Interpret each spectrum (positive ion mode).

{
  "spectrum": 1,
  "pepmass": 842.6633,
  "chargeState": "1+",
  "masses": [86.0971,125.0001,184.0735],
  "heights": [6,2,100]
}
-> Likely formula C48H92NO8P ([M+H]+, ion C48H93NO8P+). Class: Glycerophospholipids. RT 1385 s. Energy setting: 30.
Fragment ions: 86.0971: C5H12N+; 184.0735: C5H15NO4P+

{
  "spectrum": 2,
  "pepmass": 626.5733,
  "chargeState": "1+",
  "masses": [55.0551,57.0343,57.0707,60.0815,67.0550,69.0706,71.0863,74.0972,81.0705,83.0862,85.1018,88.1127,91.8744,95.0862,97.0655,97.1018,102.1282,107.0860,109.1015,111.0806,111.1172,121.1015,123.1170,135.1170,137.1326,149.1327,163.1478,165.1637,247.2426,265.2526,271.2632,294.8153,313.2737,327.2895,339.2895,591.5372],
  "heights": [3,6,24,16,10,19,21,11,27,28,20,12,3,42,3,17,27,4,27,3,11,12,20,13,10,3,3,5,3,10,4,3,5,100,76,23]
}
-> The ion is C38H76NO5+. RT 1386 s. Energy setting: 30.
Fragment ions: 57.0343: C3H5O+; 57.0707: C4H9+; 67.0550: C5H7+; 69.0706: C5H9+; 71.0863: C5H11+; 81.0705: C6H9+; 83.0862: C6H11+; 85.1018: C6H13+; 95.0862: C7H11+; 97.1018: C7H13+; 107.0860: C8H11+; 109.1015: C8H13+; 111.1172: C8H15+; 121.1015: C9H13+; 123.1170: C9H15+; 135.1170: C10H15+; 137.1326: C10H17+; 165.1637: C12H21+; 265.2526: C18H33O+; 271.2632: C17H35O2+; 313.2737: C19H37O3+; 327.2895: C20H39O3+; 339.2895: C21H39O3+; 591.5372: C38H71O4+

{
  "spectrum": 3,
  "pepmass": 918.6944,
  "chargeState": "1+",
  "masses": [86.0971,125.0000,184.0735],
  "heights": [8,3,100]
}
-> Likely formula C54H96NO8P ([M+H]+, ion C54H97NO8P+). Class: Glycerophospholipids. RT 1386 s. Energy setting: 30.
Fragment ions: 86.0971: C5H12N+; 184.0735: C5H15NO4P+

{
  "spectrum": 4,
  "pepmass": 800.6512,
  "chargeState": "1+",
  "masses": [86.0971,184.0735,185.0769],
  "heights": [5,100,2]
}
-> [M+H]+ of PC O-38:2, C46H90NO7P (rule-based lipid annotation). Sum composition; the individual chains are not resolved. RT 1388 s. Energy setting: 30.
Fragment ions: 86.0971: C5H12N+; 184.0735: C5H15NO4P+

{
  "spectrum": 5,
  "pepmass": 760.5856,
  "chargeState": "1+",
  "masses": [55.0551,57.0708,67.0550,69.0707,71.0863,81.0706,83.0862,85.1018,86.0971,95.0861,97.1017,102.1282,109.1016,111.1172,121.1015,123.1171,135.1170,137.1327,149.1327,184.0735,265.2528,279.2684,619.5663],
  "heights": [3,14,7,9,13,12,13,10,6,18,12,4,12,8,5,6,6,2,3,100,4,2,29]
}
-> The ion is C42H83NO8P+. RT 1392 s. Energy setting: 30.
Fragment ions: 57.0708: C4H9+; 67.0550: C5H7+; 69.0707: C5H9+; 71.0863: C5H11+; 81.0706: C6H9+; 83.0862: C6H11+; 85.1018: C6H13+; 86.0971: C5H12N+; 95.0861: C7H11+; 97.1017: C7H13+; 109.1016: C8H13+; 111.1172: C8H15+; 121.1015: C9H13+; 123.1171: C9H15+; 135.1170: C10H15+; 184.0735: C5H15NO4P+; 619.5663: C40H75O4+

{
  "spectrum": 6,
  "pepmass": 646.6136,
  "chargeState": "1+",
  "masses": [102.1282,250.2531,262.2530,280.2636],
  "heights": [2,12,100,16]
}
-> Likely formula C42H79NO3 ([M+H]+, ion C42H80NO3+). RT 1392 s. Energy setting: 30.
Fragment ions: 250.2531: C17H32N+; 262.2530: C18H32N+; 280.2636: C18H34NO+

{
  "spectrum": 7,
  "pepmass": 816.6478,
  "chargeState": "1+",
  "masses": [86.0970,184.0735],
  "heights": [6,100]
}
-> Likely formula C46H90NO8P ([M+H]+, ion C46H91NO8P+). RT 1392 s. Energy setting: 30.
Fragment ions: 86.0970: C5H12N+; 184.0735: C5H15NO4P+

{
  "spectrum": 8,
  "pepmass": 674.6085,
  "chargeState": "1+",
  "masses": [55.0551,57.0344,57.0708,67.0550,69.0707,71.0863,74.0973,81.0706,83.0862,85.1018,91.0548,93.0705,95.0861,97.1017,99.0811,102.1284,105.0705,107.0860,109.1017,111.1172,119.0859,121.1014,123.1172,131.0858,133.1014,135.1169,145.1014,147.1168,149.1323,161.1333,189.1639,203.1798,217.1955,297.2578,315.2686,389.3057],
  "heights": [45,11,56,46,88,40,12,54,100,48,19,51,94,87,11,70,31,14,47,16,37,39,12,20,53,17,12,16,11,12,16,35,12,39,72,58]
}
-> The ion is C43H80NO4+. Class: Glycerolipids. RT 1395 s. Energy setting: 30.
Fragment ions: 55.0551: C4H7+; 57.0344: C3H5O+; 57.0708: C4H9+; 67.0550: C5H7+; 69.0707: C5H9+; 71.0863: C5H11+; 81.0706: C6H9+; 83.0862: C6H11+; 85.1018: C6H13+; 91.0548: C7H7+; 93.0705: C7H9+; 95.0861: C7H11+; 97.1017: C7H13+; 99.0811: C6H11O+; 105.0705: C8H9+; 107.0860: C8H11+; 109.1017: C8H13+; 111.1172: C8H15+; 119.0859: C9H11+; 121.1014: C9H13+; 123.1172: C9H15+; 131.0858: C10H11+; 133.1014: C10H13+; 135.1169: C10H15+; 145.1014: C11H13+; 147.1168: C11H15+; 149.1323: C11H17+; 161.1333: C12H17+; 189.1639: C14H21+; 203.1798: C15H23+; 217.1955: C16H25+; 297.2578: C22H33+; 315.2686: C22H35O+; 389.3057: C25H41O3+

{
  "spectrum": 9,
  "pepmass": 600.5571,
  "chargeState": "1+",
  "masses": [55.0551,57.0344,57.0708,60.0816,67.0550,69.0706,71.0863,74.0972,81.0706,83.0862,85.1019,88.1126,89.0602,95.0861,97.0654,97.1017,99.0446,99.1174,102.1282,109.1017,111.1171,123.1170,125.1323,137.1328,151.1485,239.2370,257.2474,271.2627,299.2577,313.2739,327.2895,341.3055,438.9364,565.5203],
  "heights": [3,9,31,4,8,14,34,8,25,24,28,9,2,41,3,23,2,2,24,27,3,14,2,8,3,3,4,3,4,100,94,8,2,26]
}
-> The ion is C36H74NO5+. Class: Glycerolipids. RT 1396 s. Energy setting: 30.
Fragment ions: 57.0344: C3H5O+; 57.0708: C4H9+; 67.0550: C5H7+; 69.0706: C5H9+; 71.0863: C5H11+; 81.0706: C6H9+; 83.0862: C6H11+; 85.1019: C6H13+; 95.0861: C7H11+; 97.1017: C7H13+; 109.1017: C8H13+; 123.1170: C9H15+; 137.1328: C10H17+; 299.2577: C18H35O3+; 313.2739: C19H37O3+; 327.2895: C20H39O3+; 341.3055: C21H41O3+; 565.5203: C36H69O4+

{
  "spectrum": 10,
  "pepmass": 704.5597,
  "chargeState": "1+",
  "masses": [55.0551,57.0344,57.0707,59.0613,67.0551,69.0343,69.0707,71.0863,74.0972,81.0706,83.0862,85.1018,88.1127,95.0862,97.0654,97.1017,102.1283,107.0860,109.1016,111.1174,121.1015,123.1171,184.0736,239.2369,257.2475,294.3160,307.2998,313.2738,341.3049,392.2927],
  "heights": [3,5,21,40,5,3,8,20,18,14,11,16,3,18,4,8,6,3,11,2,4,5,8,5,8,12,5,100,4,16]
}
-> [M+H]+ of PE O-34:1, C39H78NO7P. RT 1398 s. Energy setting: 30.
Fragment ions: 57.0344: C3H5O+; 57.0707: C4H9+; 67.0551: C5H7+; 69.0707: C5H9+; 71.0863: C5H11+; 74.0972: C4H12N+; 81.0706: C6H9+; 83.0862: C6H11+; 85.1018: C6H13+; 95.0862: C7H11+; 97.0654: C6H9O+; 97.1017: C7H13+; 102.1283: C6H16N+; 109.1016: C8H13+; 123.1171: C9H15+; 184.0736: C5H15NO4P+; 239.2369: C16H31O+; 257.2475: C16H33O2+; 294.3160: C20H40N+; 307.2998: C21H39O+; 313.2738: C19H37O3+; 392.2927: C20H43NO4P+

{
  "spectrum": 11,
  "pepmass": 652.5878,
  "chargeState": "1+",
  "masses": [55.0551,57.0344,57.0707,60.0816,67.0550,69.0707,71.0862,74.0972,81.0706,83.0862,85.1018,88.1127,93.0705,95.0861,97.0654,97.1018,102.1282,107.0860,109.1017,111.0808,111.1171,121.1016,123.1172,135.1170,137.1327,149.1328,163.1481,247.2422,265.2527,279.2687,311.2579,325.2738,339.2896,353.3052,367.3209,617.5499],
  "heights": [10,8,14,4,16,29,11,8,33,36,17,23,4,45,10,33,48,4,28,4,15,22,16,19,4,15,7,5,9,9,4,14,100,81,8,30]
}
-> The ion is C40H78NO5+. RT 1399 s. Energy setting: 30.
Fragment ions: 55.0551: C4H7+; 57.0344: C3H5O+; 57.0707: C4H9+; 67.0550: C5H7+; 69.0707: C5H9+; 71.0862: C5H11+; 81.0706: C6H9+; 83.0862: C6H11+; 85.1018: C6H13+; 93.0705: C7H9+; 95.0861: C7H11+; 97.0654: C6H9O+; 97.1018: C7H13+; 109.1017: C8H13+; 111.1171: C8H15+; 121.1016: C9H13+; 123.1172: C9H15+; 135.1170: C10H15+; 137.1327: C10H17+; 149.1328: C11H17+; 163.1481: C12H19+; 247.2422: C18H31+; 265.2527: C18H33O+; 279.2687: C19H35O+; 311.2579: C19H35O3+; 325.2738: C20H37O3+; 339.2896: C21H39O3+; 353.3052: C22H41O3+; 367.3209: C23H43O3+; 617.5499: C40H73O4+

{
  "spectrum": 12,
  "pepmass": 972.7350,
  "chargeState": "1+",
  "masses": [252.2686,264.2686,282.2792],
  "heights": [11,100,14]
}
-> Likely formula C54H101NO13 ([M+H]+, ion C54H102NO13+). RT 1402 s. Energy setting: 30.
Fragment ions: 252.2686: C17H34N+; 264.2686: C18H34N+; 282.2792: C18H36NO+

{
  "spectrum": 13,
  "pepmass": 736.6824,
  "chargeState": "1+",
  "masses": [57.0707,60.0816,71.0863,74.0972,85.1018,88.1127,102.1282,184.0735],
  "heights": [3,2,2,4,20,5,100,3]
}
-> The ion is best explained as C46H90NO5+. RT 1402 s. Energy setting: 30.
Fragment ions: 85.1018: C6H13+

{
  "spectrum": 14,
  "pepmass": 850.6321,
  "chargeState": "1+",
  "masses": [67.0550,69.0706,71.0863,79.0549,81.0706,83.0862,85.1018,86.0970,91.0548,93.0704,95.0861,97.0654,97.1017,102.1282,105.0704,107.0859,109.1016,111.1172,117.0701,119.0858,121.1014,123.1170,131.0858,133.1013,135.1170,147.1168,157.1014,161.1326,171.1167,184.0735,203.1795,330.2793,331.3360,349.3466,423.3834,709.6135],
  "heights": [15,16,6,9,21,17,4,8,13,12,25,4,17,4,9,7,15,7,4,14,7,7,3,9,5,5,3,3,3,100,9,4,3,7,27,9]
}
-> The ion is C49H89NO8P+. Class: Glycerophospholipids. RT 1405 s. Energy setting: 30.
Fragment ions: 67.0550: C5H7+; 69.0706: C5H9+; 71.0863: C5H11+; 79.0549: C6H7+; 81.0706: C6H9+; 83.0862: C6H11+; 85.1018: C6H13+; 86.0970: C5H12N+; 91.0548: C7H7+; 93.0704: C7H9+; 95.0861: C7H11+; 97.0654: C6H9O+; 97.1017: C7H13+; 105.0704: C8H9+; 107.0859: C8H11+; 109.1016: C8H13+; 111.1172: C8H15+; 117.0701: C9H9+; 119.0858: C9H11+; 121.1014: C9H13+; 123.1170: C9H15+; 133.1013: C10H13+; 135.1170: C10H15+; 147.1168: C11H15+; 184.0735: C5H15NO4P+; 203.1795: C15H23+; 330.2793: C22H36NO+; 349.3466: C24H45O+; 423.3834: C27H51O3+; 709.6135: C47H81O4+

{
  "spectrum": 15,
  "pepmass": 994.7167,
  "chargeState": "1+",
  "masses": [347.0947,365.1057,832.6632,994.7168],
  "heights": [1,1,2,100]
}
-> Likely formula C54H101NO13 ([M+Na]+, ion C54H101NNaO13+). RT 1405 s. Energy setting: 30.
Fragment ions: 347.0947: C12H20NaO10+; 365.1057: C12H22NaO11+; 832.6632: C48H91NNaO8+; 994.7168: precursor

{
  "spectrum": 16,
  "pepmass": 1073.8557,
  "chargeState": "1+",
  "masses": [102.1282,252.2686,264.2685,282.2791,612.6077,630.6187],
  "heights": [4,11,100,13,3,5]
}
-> [M+NH4]+ of Hex2Cer 48:2;O2, C60H113NO13. RT 1405 s. Energy setting: 30.
Fragment ions: 252.2686: C17H34N+; 264.2685: C18H34N+; 282.2791: C18H36NO+; 630.6187: C42H80NO2+

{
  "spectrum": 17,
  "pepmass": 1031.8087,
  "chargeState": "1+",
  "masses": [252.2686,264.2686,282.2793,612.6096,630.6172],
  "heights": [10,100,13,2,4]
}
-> [M+NH4]+ of Hex2Cer 45:2;O2, C57H107NO13. RT 1412 s. Energy setting: 30.
Fragment ions: 252.2686: C17H34N+; 264.2686: C18H34N+; 282.2793: C18H36NO+

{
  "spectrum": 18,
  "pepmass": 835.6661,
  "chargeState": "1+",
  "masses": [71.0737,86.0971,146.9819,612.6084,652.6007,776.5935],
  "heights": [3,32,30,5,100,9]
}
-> [M+Na]+ of SM 42:2;O2, C47H93N2O6P. RT 1412 s. Energy setting: 30.
Fragment ions: 86.0971: C5H12N+; 146.9819: C2H5NaO4P+; 776.5935: C44H84NNaO6P+

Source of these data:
Organism: Homo sapiens
Acquired on: Thermo Q Exactive Orbitrap
Strain: MiaPaCa-2
Extract: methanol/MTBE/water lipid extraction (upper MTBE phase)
Material: pancreatic cancer cells
This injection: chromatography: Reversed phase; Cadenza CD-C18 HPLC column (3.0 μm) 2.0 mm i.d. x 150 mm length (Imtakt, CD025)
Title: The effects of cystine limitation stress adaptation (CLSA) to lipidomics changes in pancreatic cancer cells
